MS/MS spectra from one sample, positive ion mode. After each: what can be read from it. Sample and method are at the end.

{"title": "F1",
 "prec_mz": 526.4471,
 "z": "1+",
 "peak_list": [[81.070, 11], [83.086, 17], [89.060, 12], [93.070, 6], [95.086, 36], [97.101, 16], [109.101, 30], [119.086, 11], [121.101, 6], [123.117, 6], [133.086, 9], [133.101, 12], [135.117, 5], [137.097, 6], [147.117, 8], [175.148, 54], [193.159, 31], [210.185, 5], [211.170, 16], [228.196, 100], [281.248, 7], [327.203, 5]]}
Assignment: Formula only (level 4): ion C31H60NO5+; adduct uncertain. It comes off at 11.8 min.
Fragment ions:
- 281.248 = C18H33O2+
- 228.196 = C13H26NO2+
- 211.170 = C13H23O2+
- 210.185 = C13H24NO+
- 193.159 = C13H21O+
- 175.148 = C13H19+
- 147.117 = C11H15+
- 137.097 = C9H13O+
- 135.117 = C10H15+
- 133.101 = C10H13+
- 123.117 = C9H15+
- 121.101 = C9H13+
- 119.086 = C9H11+
- 109.101 = C8H13+
- 97.101 = C7H13+
- 95.086 = C7H11+
- 93.070 = C7H9+
- 83.086 = C6H11+
- 81.070 = C6H9+

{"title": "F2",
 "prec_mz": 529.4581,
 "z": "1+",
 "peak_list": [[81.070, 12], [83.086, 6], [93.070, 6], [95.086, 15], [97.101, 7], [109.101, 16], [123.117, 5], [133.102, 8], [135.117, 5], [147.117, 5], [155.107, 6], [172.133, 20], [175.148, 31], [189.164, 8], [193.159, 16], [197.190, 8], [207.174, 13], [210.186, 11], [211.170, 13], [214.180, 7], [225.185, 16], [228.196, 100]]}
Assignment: The ion is C30H61N2O5+. This ion alone may not settle the call. Estimated probability 0.94. It comes off at 11.5 min.
Fragment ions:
- 228.196 = C13H26NO2+
- 225.185 = C14H25O2+
- 214.180 = C12H24NO2+
- 211.170 = C13H23O2+
- 210.186 = C13H24NO+
- 207.174 = C14H23O+
- 197.190 = C13H25O+
- 193.159 = C13H21O+
- 189.164 = C14H21+
- 175.148 = C13H19+
- 172.133 = C9H18NO2+
- 155.107 = C9H15O2+
- 147.117 = C11H15+
- 135.117 = C10H15+
- 133.102 = C10H13+
- 123.117 = C9H15+
- 109.101 = C8H13+
- 97.101 = C7H13+
- 95.086 = C7H11+
- 93.070 = C7H9+
- 83.086 = C6H11+
- 81.070 = C6H9+

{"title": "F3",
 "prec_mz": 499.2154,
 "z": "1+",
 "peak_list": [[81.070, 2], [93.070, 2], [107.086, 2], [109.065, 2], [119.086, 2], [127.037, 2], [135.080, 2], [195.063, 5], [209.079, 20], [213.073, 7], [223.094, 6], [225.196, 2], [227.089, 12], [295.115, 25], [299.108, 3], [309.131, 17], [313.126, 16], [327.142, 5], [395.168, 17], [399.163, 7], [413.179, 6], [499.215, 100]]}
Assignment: C22H36NaO11+; most likely C22H36O11 as [M+Na]+. No structure assigned. Estimated probability 0.95. It comes off at 8.5 min.
Fragment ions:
- 499.215 = C22H36NaO11+ precursor
- 413.179 = C18H30NaO9+ (C4H6O2 lost)
- 399.163 = C17H28NaO9+ (C5H8O2 lost)
- 395.168 = C18H28NaO8+ (C4H8O3 lost)
- 327.142 = C14H24NaO7+ (C8H12O4 lost)
- 313.126 = C13H22NaO7+ (C9H14O4 lost)
- 309.131 = C14H22NaO6+ (C8H14O5 lost)
- 295.115 = C13H20NaO6+
- 227.089 = C9H16NaO5+
- 223.094 = C10H16NaO4+
- 213.073 = C8H14NaO5+
- 209.079 = C9H14NaO4+
- 195.063 = C8H12NaO4+
- 135.080 = C9H11O+
- 127.037 = C4H8NaO3+
- 119.086 = C9H11+
- 109.065 = C7H9O+
- 107.086 = C8H11+
- 93.070 = C7H9+
- 81.070 = C6H9+

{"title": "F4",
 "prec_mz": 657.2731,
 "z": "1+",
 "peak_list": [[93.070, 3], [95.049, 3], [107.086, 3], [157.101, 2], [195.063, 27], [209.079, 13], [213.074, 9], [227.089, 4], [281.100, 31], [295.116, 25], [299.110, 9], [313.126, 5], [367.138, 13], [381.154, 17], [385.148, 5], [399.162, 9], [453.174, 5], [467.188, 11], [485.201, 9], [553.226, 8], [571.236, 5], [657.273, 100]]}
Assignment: C29H46NaO15+; most likely C29H46O15 as [M+Na]+. No structure assigned. Class: Carboxylic acids and derivatives. Estimated probability 0.99. It comes off at 9.4 min.
Fragment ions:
- 657.273 = C29H46NaO15+ precursor
- 571.236 = C25H40NaO13+ (C4H6O2 lost)
- 553.226 = C25H38NaO12+ (C4H8O3 lost)
- 485.201 = C23H33O11+ (C6H13NaO4 lost)
- 467.188 = C21H32NaO10+ (C8H14O5 lost)
- 453.174 = C20H30NaO10+
- 399.162 = C17H28NaO9+
- 385.148 = C16H26NaO9+
- 367.138 = C16H24NaO8+
- 313.126 = C13H22NaO7+
- 299.110 = C12H20NaO7+
- 295.116 = C13H20NaO6+
- 281.100 = C12H18NaO6+
- 227.089 = C9H16NaO5+
- 213.074 = C8H14NaO5+
- 209.079 = C9H14NaO4+
- 195.063 = C8H12NaO4+
- 157.101 = C12H13+
- 107.086 = C8H11+
- 95.049 = C6H7O+
- 93.070 = C7H9+

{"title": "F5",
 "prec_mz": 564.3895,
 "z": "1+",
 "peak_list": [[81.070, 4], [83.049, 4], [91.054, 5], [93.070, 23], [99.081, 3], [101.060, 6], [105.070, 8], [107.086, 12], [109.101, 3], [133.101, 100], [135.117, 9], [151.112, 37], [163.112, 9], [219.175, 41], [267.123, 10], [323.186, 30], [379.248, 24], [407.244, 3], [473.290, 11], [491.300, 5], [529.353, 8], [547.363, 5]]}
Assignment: C32H54NO7+; most likely C32H50O7 as [M+NH4]+. No structure assigned. Estimated probability 0.99. It comes off at 10.7 min.
Fragment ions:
- 547.363 = C32H51O7+ (NH3 lost)
- 529.353 = C32H49O6+ (H2O + NH3 lost)
- 491.300 = C28H43O7+ (C4H11N lost)
- 379.248 = C22H35O5+ (C10H19NO2 lost)
- 323.186 = C18H27O5+
- 267.123 = C14H19O5+
- 219.175 = C15H23O+
- 163.112 = C11H15O+
- 151.112 = C10H15O+
- 135.117 = C10H15+
- 133.101 = C10H13+
- 107.086 = C8H11+
- 105.070 = C8H9+
- 101.060 = C5H9O2+
- 93.070 = C7H9+
- 91.054 = C7H7+
- 81.070 = C6H9+

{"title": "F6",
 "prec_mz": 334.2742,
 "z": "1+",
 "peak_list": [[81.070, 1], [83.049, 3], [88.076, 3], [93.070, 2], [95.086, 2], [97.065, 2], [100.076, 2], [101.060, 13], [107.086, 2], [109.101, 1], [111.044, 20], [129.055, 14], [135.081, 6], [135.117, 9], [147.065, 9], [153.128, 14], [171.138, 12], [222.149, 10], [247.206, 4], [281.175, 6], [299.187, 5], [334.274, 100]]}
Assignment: C21H36NO2+; most likely C21H35NO2 as [M+H]+. No structure assigned. Class: Benzene and substituted derivatives. Estimated probability 0.90. It comes off at 8.6 min.
Fragment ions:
- 334.274 = C21H36NO2+ precursor
- 247.206 = C17H27O+ (C4H9NO lost)
- 222.149 = C13H20NO2+ (C8H16 lost)
- 171.138 = C10H19O2+ (C11H17N lost)
- 153.128 = C10H17O+ (C11H19NO lost)
- 135.117 = C10H15+ (C11H21NO2 lost)
- 135.081 = C9H11O+ (C12H25NO lost)
- 111.044 = C6H7O2+
- 109.101 = C8H13+
- 107.086 = C8H11+
- 101.060 = C5H9O2+
- 100.076 = C5H10NO+
- 97.065 = C6H9O+
- 95.086 = C7H11+
- 93.070 = C7H9+
- 88.076 = C4H10NO+
- 83.049 = C5H7O+
- 81.070 = C6H9+

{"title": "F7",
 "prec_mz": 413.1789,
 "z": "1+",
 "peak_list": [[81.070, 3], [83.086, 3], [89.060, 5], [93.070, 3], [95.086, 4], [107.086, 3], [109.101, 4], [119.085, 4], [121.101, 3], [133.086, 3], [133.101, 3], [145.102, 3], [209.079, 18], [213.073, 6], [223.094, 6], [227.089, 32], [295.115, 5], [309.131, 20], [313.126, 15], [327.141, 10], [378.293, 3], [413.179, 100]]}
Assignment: C18H30NaO9+; most likely C18H30O9 as [M+Na]+. No structure assigned. Estimated probability 0.93. It comes off at 7.7 min.
Fragment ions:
- 413.179 = C18H30NaO9+ precursor
- 327.141 = C14H24NaO7+ (C4H6O2 lost)
- 313.126 = C13H22NaO7+ (C5H8O2 lost)
- 309.131 = C14H22NaO6+ (C4H8O3 lost)
- 295.115 = C13H20NaO6+ (C5H10O3 lost)
- 227.089 = C9H16NaO5+ (C9H14O4 lost)
- 223.094 = C10H16NaO4+ (C8H14O5 lost)
- 213.073 = C8H14NaO5+
- 209.079 = C9H14NaO4+
- 145.102 = C11H13+
- 133.101 = C10H13+
- 133.086 = C6H13O3+
- 121.101 = C9H13+
- 119.085 = C9H11+
- 109.101 = C8H13+
- 107.086 = C8H11+
- 95.086 = C7H11+
- 93.070 = C7H9+
- 89.060 = C4H9O2+
- 83.086 = C6H11+
- 81.070 = C6H9+

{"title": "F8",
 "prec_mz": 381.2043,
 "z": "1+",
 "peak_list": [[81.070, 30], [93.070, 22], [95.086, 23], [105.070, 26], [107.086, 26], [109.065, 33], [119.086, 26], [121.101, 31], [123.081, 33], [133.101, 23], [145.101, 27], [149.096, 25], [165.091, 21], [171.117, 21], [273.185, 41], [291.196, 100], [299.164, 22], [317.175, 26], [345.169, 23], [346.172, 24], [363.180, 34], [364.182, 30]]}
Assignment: The ion is C22H30NaO4+. This ion alone may not settle the call. Estimated probability 0.91. It comes off at 6.7 min.
Fragment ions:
- 317.175 = C19H25O4+ (C3H5Na lost)
- 299.164 = C19H23O3+ (C3H7NaO lost)
- 291.196 = C18H27O3+ (C4H3NaO lost)
- 273.185 = C18H25O2+ (C4H5NaO2 lost)
- 171.117 = C13H15+
- 165.091 = C10H13O2+
- 149.096 = C10H13O+
- 145.101 = C11H13+
- 133.101 = C10H13+
- 123.081 = C8H11O+
- 121.101 = C9H13+
- 119.086 = C9H11+
- 109.065 = C7H9O+
- 107.086 = C8H11+
- 105.070 = C8H9+
- 95.086 = C7H11+
- 93.070 = C7H9+
- 81.070 = C6H9+

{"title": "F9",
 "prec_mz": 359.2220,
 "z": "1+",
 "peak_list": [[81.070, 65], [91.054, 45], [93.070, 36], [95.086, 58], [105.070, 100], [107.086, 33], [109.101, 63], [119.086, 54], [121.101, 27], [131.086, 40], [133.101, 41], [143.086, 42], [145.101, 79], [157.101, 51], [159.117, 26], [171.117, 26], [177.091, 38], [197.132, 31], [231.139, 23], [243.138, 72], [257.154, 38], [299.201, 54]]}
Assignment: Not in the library, but it fragments like 9-hydroxy-1,4a-dimethyl-7-propan-2-yl-2,3,4,9,10,10a-hexahydrophenanthrene-1-carboxylic acid (CC(C)c1ccc2c(c1)C(O)CC1C(C)(C(=O)O)CCCC21C) offset by +42.0106 = +C2H2O. Formula C22H30O4, [M+H]+. The link is tentative. It comes off at 10.6 min.
Fragment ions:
- 231.139 = C15H19O2+ (C7H12O2 lost)
- 197.132 = C15H17+ (C7H14O4 lost)
- 177.091 = C11H13O2+ (C11H18O2 lost)
- 171.117 = C13H15+ (C9H16O4 lost)
- 159.117 = C12H15+
- 157.101 = C12H13+
- 145.101 = C11H13+
- 143.086 = C11H11+
- 133.101 = C10H13+
- 131.086 = C10H11+
- 121.101 = C9H13+
- 119.086 = C9H11+
- 109.101 = C8H13+
- 107.086 = C8H11+
- 105.070 = C8H9+
- 95.086 = C7H11+
- 93.070 = C7H9+
- 91.054 = C7H7+
- 81.070 = C6H9+

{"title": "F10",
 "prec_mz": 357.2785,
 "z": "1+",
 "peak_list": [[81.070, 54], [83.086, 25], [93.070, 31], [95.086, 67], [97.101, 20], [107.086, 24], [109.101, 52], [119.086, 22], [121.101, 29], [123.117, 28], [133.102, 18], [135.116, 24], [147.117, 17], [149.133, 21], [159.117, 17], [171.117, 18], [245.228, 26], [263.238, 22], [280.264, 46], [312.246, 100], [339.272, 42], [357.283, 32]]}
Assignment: Best ion formula, uncertain: C24H37O2+. Estimated probability 0.81. It comes off at 10.8 min.
Fragment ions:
- 357.283 = C24H37O2+ precursor
- 312.246 = C22H32O+•
- 171.117 = C13H15+ (C11H22O2 lost)
- 159.117 = C12H15+ (C12H22O2 lost)
- 149.133 = C11H17+
- 147.117 = C11H15+
- 135.116 = C10H15+
- 133.102 = C10H13+
- 123.117 = C9H15+
- 121.101 = C9H13+
- 119.086 = C9H11+
- 109.101 = C8H13+
- 107.086 = C8H11+
- 97.101 = C7H13+
- 95.086 = C7H11+
- 93.070 = C7H9+
- 83.086 = C6H11+
- 81.070 = C6H9+

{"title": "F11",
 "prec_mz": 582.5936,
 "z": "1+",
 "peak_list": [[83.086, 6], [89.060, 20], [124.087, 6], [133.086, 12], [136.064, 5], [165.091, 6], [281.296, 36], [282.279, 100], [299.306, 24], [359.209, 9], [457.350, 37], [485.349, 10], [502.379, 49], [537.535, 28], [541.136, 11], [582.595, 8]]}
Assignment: The ion is C36H76N3O2+. This ion alone may not settle the call. Estimated probability 0.95. It comes off at 13.1 min.
Fragment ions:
- 582.595 = C36H76N3O2+ precursor
- 537.535 = C34H69N2O2+ (C2H7N lost)
- 299.306 = C18H39N2O+
- 282.279 = C18H36NO+
- 281.296 = C18H37N2+
- 165.091 = C10H13O2+
- 124.087 = C6H10N3+
- 83.086 = C6H11+

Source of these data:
Source given for the study: environmental samples
Mass spectrometer: Q Exactive
Study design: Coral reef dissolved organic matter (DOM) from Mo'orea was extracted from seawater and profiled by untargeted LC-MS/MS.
Setting: coral reef, Mo'orea
Method: Q Exactive LC-MS/MS, PPL extract
Material: seawater DOM (PPL extract)
Dataset: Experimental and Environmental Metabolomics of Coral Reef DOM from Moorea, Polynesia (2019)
